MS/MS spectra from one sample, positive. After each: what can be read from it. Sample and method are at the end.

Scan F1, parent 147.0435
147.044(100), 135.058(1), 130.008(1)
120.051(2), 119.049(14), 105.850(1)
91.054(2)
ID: Main product ions: 119.049 C8H7O+, 91.054 C7H7+. Composition C9H7O2+; not identified further. Retention 93 s.

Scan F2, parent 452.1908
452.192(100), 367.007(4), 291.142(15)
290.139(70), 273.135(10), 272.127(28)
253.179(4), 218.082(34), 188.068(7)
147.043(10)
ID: Fragment formulas: 290.139 C16H20NO4+, 272.127 C16H18NO3+, 218.082 C12H12NO3+, 147.043 C9H7O2+. Likely formula C22H29NO9 ([M+H]+, ion C22H30NO9+). Likely class: Quinolines and derivatives. Retention 93 s.

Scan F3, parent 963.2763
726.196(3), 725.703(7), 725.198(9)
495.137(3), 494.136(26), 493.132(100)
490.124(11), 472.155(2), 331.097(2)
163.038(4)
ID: Likely formula C21H26O12 ([2M+Na]+, ion C42H52NaO24+). Another ion of the same compound would help confirm this. Retention 97 s.

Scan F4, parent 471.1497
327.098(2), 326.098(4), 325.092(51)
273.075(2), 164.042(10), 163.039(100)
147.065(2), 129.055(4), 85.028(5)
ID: Fragments: 325.092 C15H17O8+, 163.039 C9H7O3+, 85.028 C4H5O2+. Likely formula C21H26O12 ([M+H]+, ion C21H27O12+). Retention 97 s.
Structure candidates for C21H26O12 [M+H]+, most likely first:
CC1OC(OCC2OC(Oc3ccc4ccc(=O)oc4c3)C(O)C(O)C2O)C(O)C(O)C1O 0.43
CC1OC(OC2C(Oc3ccc4ccc(=O)oc4c3)OC(CO)C(O)C2O)C(O)C(O)C1O 0.06
not listed 0.51

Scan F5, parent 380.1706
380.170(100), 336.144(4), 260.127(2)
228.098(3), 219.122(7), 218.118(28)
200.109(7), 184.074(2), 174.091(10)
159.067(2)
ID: Assigned ions: 336.144 C17H22NO6+, 218.118 C13H16NO2+, 174.091 C11H12NO+. Likely formula C19H25NO7 ([M+H]+, ion C19H26NO7+). Retention 98 s.

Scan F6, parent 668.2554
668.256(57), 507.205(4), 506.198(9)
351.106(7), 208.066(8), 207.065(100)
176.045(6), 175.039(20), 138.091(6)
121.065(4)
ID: Fragment formulas: 351.106 C17H19O8+, 207.065 C11H11O4+, 175.039 C10H7O3+. Composition C31H42NO15+; not identified further. Retention 105 s.

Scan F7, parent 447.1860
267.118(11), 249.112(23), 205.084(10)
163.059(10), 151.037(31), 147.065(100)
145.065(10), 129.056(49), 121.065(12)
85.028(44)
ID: Peaks explained: 147.065 C6H11O4+, 129.056 C6H9O3+. Likely formula C20H30O11 ([M+H]+, ion C20H31O11+). Retention 106 s.

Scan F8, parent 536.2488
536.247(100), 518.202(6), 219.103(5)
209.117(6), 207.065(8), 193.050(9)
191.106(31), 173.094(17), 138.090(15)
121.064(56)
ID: Unassigned. Retention 122 s.

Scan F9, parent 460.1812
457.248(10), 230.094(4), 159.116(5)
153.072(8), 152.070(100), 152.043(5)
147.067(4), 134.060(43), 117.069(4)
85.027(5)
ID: Fragment formulas: 159.116 C12H15+, 152.070 C8H10NO2+, 134.060 C8H8NO+, 117.069 C9H9+. Likely formula C20H29NO11 ([M+H]+, ion C20H30NO11+). Retention 140 s.

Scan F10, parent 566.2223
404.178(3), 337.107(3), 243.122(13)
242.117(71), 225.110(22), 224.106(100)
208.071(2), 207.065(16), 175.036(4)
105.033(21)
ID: Assigned ions: 242.117 C15H16NO2+, 224.106 C15H14NO+. Composition C27H36NO12+; not identified further. Retention 140 s.

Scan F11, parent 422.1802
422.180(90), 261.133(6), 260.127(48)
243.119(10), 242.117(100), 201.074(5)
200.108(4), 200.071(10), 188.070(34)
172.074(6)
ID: Fragments: 260.127 C15H18NO3+, 242.117 C15H16NO2+, 200.071 C12H10NO2+, 188.070 C11H10NO2+. Likely formula C21H27NO8 ([M+H]+, ion C21H28NO8+). Retention 150 s.

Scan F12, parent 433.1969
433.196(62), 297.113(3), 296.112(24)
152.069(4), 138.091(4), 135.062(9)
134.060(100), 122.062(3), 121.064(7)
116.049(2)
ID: Assigned ions: 296.112 C14H18NO6+, 134.060 C8H8NO+. Likely formula C22H28N2O7 ([M+H]+, ion C22H29N2O7+). Likely class: Benzene and substituted derivatives. Retention 152 s.
Structure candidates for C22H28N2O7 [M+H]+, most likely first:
CNc1ccccc1C(=O)OCC1OC(Oc2ccc(CCN)cc2)C(O)C(O)C1O (in silico) 0.19
not listed 0.81

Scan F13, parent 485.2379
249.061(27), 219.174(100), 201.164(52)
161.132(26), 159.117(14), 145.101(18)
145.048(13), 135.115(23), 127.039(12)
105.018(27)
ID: Main product ions: 249.061 C9H13O8+, 219.174 C15H23O+, 201.164 C15H21+, 161.132 C12H17+, 135.115 C10H15+, 105.018 C3H5O4+. Composition C24H37O10+; not identified further. Likely class: Prenol lipids. Retention 164 s.

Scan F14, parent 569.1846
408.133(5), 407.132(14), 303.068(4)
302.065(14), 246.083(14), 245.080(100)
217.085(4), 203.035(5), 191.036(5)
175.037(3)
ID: Likely formula C26H32O14 ([M+H]+, ion C26H33O14+). Retention 169 s.

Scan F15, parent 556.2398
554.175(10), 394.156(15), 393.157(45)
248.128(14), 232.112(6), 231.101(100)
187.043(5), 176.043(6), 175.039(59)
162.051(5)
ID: Composition C26H38NO12+; not identified further. Retention 171 s.

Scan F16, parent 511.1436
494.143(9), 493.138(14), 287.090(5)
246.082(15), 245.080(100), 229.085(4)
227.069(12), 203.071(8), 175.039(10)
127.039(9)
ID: Main product ions: 245.080 C14H13O4+, 227.069 C14H11O3+, 175.039 C10H7O3+, 127.039 C6H7O3+. Likely formula C23H26O13 ([M+H]+, ion C23H27O13+). Likely class: Coumarins and derivatives. Retention 173 s.
Structure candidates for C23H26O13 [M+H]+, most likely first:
CC1(C)Oc2ccc3ccc(=O)oc3c2C(O)C1OC1OC(COC(=O)CC(=O)O)C(O)C(O)C1O (in silico) 0.14
not listed 0.86

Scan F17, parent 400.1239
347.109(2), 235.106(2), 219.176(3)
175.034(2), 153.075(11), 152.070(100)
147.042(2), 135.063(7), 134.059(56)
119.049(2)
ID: Peaks explained: 152.070 C8H10NO2+, 134.059 C8H8NO+. Likely formula C17H21NO10 ([M+H]+, ion C17H22NO10+). Retention 174 s.
Structure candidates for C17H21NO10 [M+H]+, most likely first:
CNc1ccccc1C(=O)OC1OC(COC(=O)CC(=O)O)C(O)C(O)C1O (in silico) 0.14
not listed 0.86

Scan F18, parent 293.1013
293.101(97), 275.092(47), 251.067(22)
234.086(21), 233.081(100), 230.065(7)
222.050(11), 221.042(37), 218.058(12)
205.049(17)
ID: Main product ions: 275.092 C15H15O5+, 233.081 C13H13O4+, 205.049 C11H9O4+. Likely formula C15H16O6 ([M+H]+, ion C15H17O6+). Likely class: Coumarins and derivatives. Retention 199 s.
Structure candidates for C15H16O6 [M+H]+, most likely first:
Grandmarin, COc1cc2c(c3oc(=O)ccc13)C(O)C(O)C(C)(C)O2 0.32
not listed 0.68

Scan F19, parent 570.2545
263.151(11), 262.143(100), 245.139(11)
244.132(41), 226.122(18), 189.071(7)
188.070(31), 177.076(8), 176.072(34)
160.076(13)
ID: Main product ions: 262.143 C15H20NO3+, 244.132 C15H18NO2+, 226.122 C15H16NO+, 188.070 C11H10NO2+, 176.072 C10H10NO2+, 160.076 C10H10NO+. Likely formula C27H39NO12 ([M+H]+, ion C27H40NO12+). Retention 201 s.

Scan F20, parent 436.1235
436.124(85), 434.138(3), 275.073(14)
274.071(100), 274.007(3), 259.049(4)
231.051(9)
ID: Main product ions: 274.071 C14H12NO5+, 231.051 C9H11O7+. Likely formula C20H21NO10 ([M+H]+, ion C20H22NO10+). Retention 208 s.

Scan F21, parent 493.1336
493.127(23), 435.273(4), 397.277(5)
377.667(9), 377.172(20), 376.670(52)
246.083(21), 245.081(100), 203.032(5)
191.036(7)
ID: Composition C23H25O12+; not identified further. Retention 214 s.

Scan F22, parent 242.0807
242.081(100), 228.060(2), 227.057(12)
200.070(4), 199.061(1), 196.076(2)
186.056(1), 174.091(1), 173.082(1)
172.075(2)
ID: Fragment formulas: 200.070 C12H10NO2+, 196.076 C13H10NO+. Likely formula C14H11NO3 ([M+H]+, ion C14H12NO3+). Likely class: Quinolines and derivatives. Retention 253 s.
Structure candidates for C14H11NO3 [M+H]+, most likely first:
1,3-dihydroxy-N-methylacridone, Cn1c2ccccc2c(=O)c2c(O)cc(O)cc21 0.49
3,8-dihydroxy-5-methylphenanthridin-6-one, Cn1c(=O)c2cc(O)ccc2c2ccc(O)cc21 0.06
1,3-dihydroxy-8-methyl-10H-acridin-9-one, Cc1cccc2[nH]c3cc(O)cc(O)c3c(=O)c12 0.05
not listed 0.40

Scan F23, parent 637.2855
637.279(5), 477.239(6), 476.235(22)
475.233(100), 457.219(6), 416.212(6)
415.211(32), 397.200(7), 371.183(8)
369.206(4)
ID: Assigned ions: 475.233 C26H35O8+, 457.219 C26H33O7+, 415.211 C24H31O6+, 397.200 C24H29O5+, 371.183 C22H27O5+. Likely formula C32H44O13 ([M+H]+, ion C32H45O13+). Retention 256 s.

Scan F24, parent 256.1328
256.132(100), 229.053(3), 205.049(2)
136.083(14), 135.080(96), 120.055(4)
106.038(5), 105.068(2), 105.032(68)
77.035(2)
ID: Peaks explained: 135.080 C9H11O+, 105.032 C7H5O+. Composition C16H18NO2+; not identified further. Likely class: Benzene and substituted derivatives. Retention 278 s.

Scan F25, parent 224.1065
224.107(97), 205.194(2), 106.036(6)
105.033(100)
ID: Composition C15H14NO+; not identified further. Retention 284 s.

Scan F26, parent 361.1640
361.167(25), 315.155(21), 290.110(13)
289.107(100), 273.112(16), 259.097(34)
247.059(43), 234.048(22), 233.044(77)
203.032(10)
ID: Main product ions: 289.107 C16H17O5+, 233.044 C12H9O5+. Likely formula C20H24O6 ([M+H]+, ion C20H25O6+). Retention 300 s.

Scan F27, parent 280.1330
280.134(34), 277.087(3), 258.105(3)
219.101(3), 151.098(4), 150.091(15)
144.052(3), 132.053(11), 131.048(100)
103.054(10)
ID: Peaks explained: 150.091 C9H12NO+, 131.048 C9H7O+, 103.054 C8H7+. Likely formula C18H17NO2 ([M+H]+, ion C18H18NO2+). Likely class: Cinnamic acids and derivatives. Retention 314 s.
Structure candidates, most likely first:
Aegeline, COc1ccc(C(O)CNC(=O)C=Cc2ccccc2)cc1 as [M+H-H2O]+ 0.13
COc1ccccc1C(O)CNC(=O)C=Cc1ccccc1 as [M+H-H2O]+ 0.04
N-4-Methoxystyrylcinnamide, COc1ccc(C=CNC(=O)C=Cc2ccccc2)cc1 as [M+H]+ 0.03
not listed 0.80

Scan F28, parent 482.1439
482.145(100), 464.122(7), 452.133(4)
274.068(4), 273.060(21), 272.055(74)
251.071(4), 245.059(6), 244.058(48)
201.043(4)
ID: Fragments: 452.133 C24H22NO8+, 272.055 C14H10NO5+, 251.071 C16H11O3+. Likely formula C25H23NO9 ([M+H]+, ion C25H24NO9+). Retention 315 s.

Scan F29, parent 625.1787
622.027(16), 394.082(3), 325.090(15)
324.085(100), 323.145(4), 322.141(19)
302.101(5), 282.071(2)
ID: Composition C32H30N2NaO10+; not identified further. Retention 317 s.

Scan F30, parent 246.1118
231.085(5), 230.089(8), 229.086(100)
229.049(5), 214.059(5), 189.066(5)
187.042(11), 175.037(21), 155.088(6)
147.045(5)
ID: Composition C14H16NO3+; not identified further. Another ion of the same compound would help confirm this. Retention 329 s.

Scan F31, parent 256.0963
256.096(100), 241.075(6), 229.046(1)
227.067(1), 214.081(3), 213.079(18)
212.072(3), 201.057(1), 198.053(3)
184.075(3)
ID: Fragments: 212.072 C13H10NO2+, 198.053 C12H8NO2+, 184.075 C12H10NO+. Likely formula C15H13NO3 ([M+H]+, ion C15H14NO3+). Retention 334 s.

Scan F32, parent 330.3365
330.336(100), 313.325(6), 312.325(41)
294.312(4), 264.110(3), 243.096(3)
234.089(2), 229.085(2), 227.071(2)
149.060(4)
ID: Composition C20H44NO2+; not identified further. Retention 343 s.

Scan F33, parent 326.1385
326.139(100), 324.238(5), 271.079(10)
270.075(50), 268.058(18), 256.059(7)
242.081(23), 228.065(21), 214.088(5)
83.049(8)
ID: Peaks explained: 270.075 C15H12NO4+, 268.058 C15H10NO4+, 256.059 C14H10NO4+, 242.081 C14H12NO3+, 228.065 C13H10NO3+, 83.049 C5H7O+. Likely formula C19H19NO4 ([M+H]+, ion C19H20NO4+). Retention 343 s.
Structure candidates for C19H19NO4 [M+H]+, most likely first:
Glycocitrine-I, CC(C)=CCc1c(O)cc(O)c2c(=O)c3cccc(O)c3n(C)c12 0.06
Buxifoliadine C, COc1cc2[nH]c3c(O)cccc3c(=O)c2c(O)c1CC=C(C)C 0.05
not listed 0.89

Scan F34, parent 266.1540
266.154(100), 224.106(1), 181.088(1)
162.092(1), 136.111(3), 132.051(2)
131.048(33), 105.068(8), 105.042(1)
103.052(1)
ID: Peaks explained: 136.111 C9H14N+, 131.048 C9H7O+, 105.068 C8H9+. Composition C18H20NO+; not identified further. Likely class: Cinnamic acids and derivatives. Retention 352 s.

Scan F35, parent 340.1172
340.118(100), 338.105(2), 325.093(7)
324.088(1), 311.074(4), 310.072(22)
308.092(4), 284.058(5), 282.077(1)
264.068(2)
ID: Likely formula C19H17NO5 ([M+H]+, ion C19H18NO5+). Likely class: Quinolines and derivatives. Retention 352 s.
Structure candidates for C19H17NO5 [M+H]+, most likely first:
COc1c(O)ccc2c(=O)c3c(O)cc4c(c3[nH]c12)C=CC(C)(C)O4 0.20
Citracridone III, Cn1c2c(O)c(O)ccc2c(=O)c2c(O)cc3c(c21)C=CC(C)(C)O3 0.05
not listed 0.75

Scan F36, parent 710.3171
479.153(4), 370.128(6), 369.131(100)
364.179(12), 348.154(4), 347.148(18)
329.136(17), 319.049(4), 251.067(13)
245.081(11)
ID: Likely formula C19H22O6 ([2M+NH4]+, ion C38H48NO12+). Another ion of the same compound would help confirm this. Retention 357 s.

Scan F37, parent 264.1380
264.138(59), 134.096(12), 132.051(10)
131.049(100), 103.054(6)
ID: Fragment formulas: 134.096 C9H12N+, 131.049 C9H7O+, 103.054 C8H7+. Likely formula C18H17NO ([M+H]+, ion C18H18NO+). Retention 374 s.
Structure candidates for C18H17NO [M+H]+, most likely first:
N-methyl-3-phenyl-N-[(Z)-2-phenylethenyl]prop-2-enamide, CN(C=Cc1ccccc1)C(=O)C=Cc1ccccc1 0.49
not listed 0.51

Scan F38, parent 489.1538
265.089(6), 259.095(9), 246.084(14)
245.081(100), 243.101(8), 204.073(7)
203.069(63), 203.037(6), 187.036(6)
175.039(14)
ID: Peaks explained: 259.095 C15H15O4+, 245.081 C14H13O4+, 203.069 C12H11O3+, 175.039 C10H7O3+. Composition C28H25O8+; not identified further. Likely class: Coumarins and derivatives. Retention 385 s.

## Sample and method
Organism: Citrus sinensis
MS platform: maXis 4G
Study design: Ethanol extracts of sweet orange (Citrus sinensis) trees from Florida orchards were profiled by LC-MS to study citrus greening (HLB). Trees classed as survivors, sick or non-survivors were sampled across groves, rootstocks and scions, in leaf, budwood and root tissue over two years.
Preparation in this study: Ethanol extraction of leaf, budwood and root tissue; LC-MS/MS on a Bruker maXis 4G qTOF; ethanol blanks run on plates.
Sample: material: Roots; extract: ethanol; strain: Hamlin scion
Dataset: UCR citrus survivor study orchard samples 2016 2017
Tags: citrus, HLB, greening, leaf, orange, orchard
